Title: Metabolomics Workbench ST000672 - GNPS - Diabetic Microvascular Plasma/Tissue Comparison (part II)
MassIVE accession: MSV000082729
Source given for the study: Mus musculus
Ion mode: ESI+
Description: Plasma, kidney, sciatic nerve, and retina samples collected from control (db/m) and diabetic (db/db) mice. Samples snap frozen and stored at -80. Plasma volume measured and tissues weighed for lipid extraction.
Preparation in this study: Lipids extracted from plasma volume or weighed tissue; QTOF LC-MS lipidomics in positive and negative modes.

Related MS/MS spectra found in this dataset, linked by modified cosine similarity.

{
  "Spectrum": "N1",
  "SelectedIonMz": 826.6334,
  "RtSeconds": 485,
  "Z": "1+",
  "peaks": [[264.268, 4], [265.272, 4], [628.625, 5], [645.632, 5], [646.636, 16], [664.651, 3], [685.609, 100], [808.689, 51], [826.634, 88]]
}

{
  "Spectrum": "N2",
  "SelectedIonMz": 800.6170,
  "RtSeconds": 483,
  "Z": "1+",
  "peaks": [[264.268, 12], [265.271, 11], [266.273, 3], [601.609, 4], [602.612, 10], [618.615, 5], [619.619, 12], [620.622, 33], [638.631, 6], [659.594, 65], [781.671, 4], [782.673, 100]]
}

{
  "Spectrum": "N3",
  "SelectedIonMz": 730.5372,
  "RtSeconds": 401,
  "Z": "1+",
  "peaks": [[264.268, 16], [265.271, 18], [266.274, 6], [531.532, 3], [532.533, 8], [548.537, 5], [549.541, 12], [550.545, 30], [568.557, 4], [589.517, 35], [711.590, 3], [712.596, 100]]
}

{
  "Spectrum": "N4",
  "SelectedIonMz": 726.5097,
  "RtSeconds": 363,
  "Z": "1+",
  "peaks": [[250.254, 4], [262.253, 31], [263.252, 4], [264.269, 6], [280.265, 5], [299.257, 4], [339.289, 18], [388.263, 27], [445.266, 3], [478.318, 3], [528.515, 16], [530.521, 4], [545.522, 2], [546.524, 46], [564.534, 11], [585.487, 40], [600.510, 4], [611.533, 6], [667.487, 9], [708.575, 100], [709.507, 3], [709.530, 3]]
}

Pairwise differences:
N2 - N3: 70.080 (+C5H10)
N3 - N4: 4.027 (+H4)
N1 - N2: 26.016 (+C2H2)

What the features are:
N3: Level 3: PE 35:2 | C40H76NO8P | [M+H]+. Sum composition; the individual chains are not resolved.
N2: Lipid: PE 40:2 (C45H86NO8P, [M+H]+).
N4: PE 35:4, C40H72NO8P, [M+H]+; phosphatidylethanolamine by its class-specific fragments. Only the total of carbons and double bonds is known.
N1: [M+H]+ of PE 42:3, C47H88NO8P (rule-based lipid annotation). Sum composition; the individual chains are not resolved.
